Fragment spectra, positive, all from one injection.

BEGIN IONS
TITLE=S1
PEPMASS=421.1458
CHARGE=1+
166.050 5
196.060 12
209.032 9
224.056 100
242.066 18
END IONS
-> C16H25N2O11+; most likely C16H21NO11 as [M+NH4]+. No structure assigned. Estimated probability 0.99. tR 1.8 min.
Annotated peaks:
  166.050 C8H8NO3+
  196.060 C9H10NO4+
  224.056 C10H10NO5+
  242.066 C10H12NO6+
Possible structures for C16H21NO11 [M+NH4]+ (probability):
  COc1ccc2c(c1OC)OC(OC1OC(CO)C(O)C(O)C1O)C(=O)N2O (30%)
  none of these (70%)

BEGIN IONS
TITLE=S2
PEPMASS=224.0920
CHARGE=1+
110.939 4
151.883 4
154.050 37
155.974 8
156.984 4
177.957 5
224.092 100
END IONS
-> Composition C11H14NO4+; not identified further. This ion alone may not settle the call. Estimated probability 0.97. tR 1.4 min.
Annotated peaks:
  154.050 C7H8NO3+ (loss of C4H6O)
  224.092 C11H14NO4+ (precursor)

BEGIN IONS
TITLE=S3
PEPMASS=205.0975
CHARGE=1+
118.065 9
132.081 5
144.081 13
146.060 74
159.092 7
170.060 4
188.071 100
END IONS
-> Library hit: Tryptophan; C11H12N2O2; [M+H]+; NC(Cc1c[nH]c2ccccc12)C(=O)O. Ambiguous: O=C(O)CNCc1c[nH]c2ccccc12 fits too. Class: Indoles and derivatives. tR 1.2 min.
Annotated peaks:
  118.065 C8H8N+ (loss of C3H5NO2)
  132.081 C9H10N+ (loss of C2H3NO2)
  144.081 C10H10N+ (loss of CH3NO2)
  146.060 C9H8NO+ (loss of C2H5NO)
  159.092 C10H11N2+ (loss of CH2O2)
  170.060 C11H8NO+ (loss of H2O + NH3)
  188.071 C11H10NO2+ (loss of NH3)

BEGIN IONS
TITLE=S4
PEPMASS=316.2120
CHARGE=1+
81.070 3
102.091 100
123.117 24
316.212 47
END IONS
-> C16H30NO5+; most likely C16H29NO5 as [M+H]+. No structure assigned. Class: Fatty Acyls. Estimated probability 0.91. tR 1.9 min.
Annotated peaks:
  102.091 C5H12NO+
  123.117 C9H15+
  316.212 C16H30NO5+ (precursor)
Possible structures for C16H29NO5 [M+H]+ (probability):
  COC(=O)CCC(=O)OCCN1C(C)(C)CC(O)CC1(C)C (11%)
  CC1(C)CC(OC(=O)CCCC(=O)O)CC(C)(C)N1CCO (in silico) (3%)
  COC(=O)CCC(=O)OC1CC(C)(C)N(CCO)C(C)(C)C1 (in silico) (3%)
  none of these (83%)

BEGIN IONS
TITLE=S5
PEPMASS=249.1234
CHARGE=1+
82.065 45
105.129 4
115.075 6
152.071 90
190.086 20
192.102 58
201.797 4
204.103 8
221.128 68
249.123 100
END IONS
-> C13H17N2O3+; most likely C13H16N2O3 as [M+H]+. No structure assigned. Estimated probability 0.76. tR 1.3 min.
Annotated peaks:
  82.065 C5H8N+
  115.075 C6H11O2+
  152.071 C8H10NO2+ (loss of C5H7NO)
  190.086 C11H12NO2+ (loss of C2H5NO)
  192.102 C11H14NO2+ (loss of C2H3NO)
  204.103 C12H14NO2+ (loss of CH3NO)
  221.128 C12H17N2O2+ (loss of CO)
  249.123 C13H17N2O3+ (precursor)

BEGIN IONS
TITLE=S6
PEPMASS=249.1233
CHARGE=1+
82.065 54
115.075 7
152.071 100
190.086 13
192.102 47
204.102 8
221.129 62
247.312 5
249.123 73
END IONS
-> C13H17N2O3+; most likely C13H16N2O3 as [M+H]+. No structure assigned. Estimated probability 0.76. tR 1.2 min.
Annotated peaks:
  82.065 C5H8N+
  115.075 C6H11O2+
  152.071 C8H10NO2+ (loss of C5H7NO)
  190.086 C11H12NO2+ (loss of C2H5NO)
  192.102 C11H14NO2+ (loss of C2H3NO)
  204.102 C12H14NO2+ (loss of CH3NO)
  221.129 C12H17N2O2+ (loss of CO)
  249.123 C13H17N2O3+ (precursor)

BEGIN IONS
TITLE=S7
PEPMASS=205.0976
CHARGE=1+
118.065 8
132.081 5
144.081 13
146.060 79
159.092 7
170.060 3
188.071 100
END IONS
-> Tryptophan, C11H12N2O2, [M+H]+, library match (level 2). SMILES NC(Cc1c[nH]c2ccccc12)C(=O)O The isomer O=C(O)CNCc1c[nH]c2ccccc12 fits about as well. Compound class: Organoheterocyclic compounds / Indoles and derivatives. tR 1.1 min.
Annotated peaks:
  118.065 C8H8N+ (loss of C3H5NO2)
  132.081 C9H10N+ (loss of C2H3NO2)
  144.081 C10H10N+ (loss of CH3NO2)
  146.060 C9H8NO+ (loss of C2H5NO)
  159.092 C10H11N2+ (loss of CH2O2)
  170.060 C11H8NO+ (loss of H2O + NH3)
  188.071 C11H10NO2+ (loss of NH3)

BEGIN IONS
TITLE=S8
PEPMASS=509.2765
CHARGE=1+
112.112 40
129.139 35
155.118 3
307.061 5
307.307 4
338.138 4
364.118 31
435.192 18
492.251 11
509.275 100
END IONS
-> C28H37N4O5+; most likely C28H36N4O5 as [M+H]+. No structure assigned. Estimated probability 0.97. tR 1.6 min.
Annotated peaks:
  112.112 C7H14N+
  129.139 C7H17N2+
  155.118 C8H15N2O+
  307.061 C18H11O5+
  338.138 C20H20NO4+
  364.118 C21H18NO5+
  435.192 C25H27N2O5+ (loss of C3H10N2)
  492.251 C28H34N3O5+ (loss of NH3)
  509.275 C28H37N4O5+ (precursor)

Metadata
Organism: Zea mays, Bacillus subtilis
Mass spectrometer: Q-Exactive
Preparation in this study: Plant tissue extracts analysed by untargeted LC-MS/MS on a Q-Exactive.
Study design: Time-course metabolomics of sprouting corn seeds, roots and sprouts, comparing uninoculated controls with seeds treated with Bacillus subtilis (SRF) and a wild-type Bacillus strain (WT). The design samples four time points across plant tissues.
Material: root
Time: time point T2
Project: Corn Time Laps II
Accession: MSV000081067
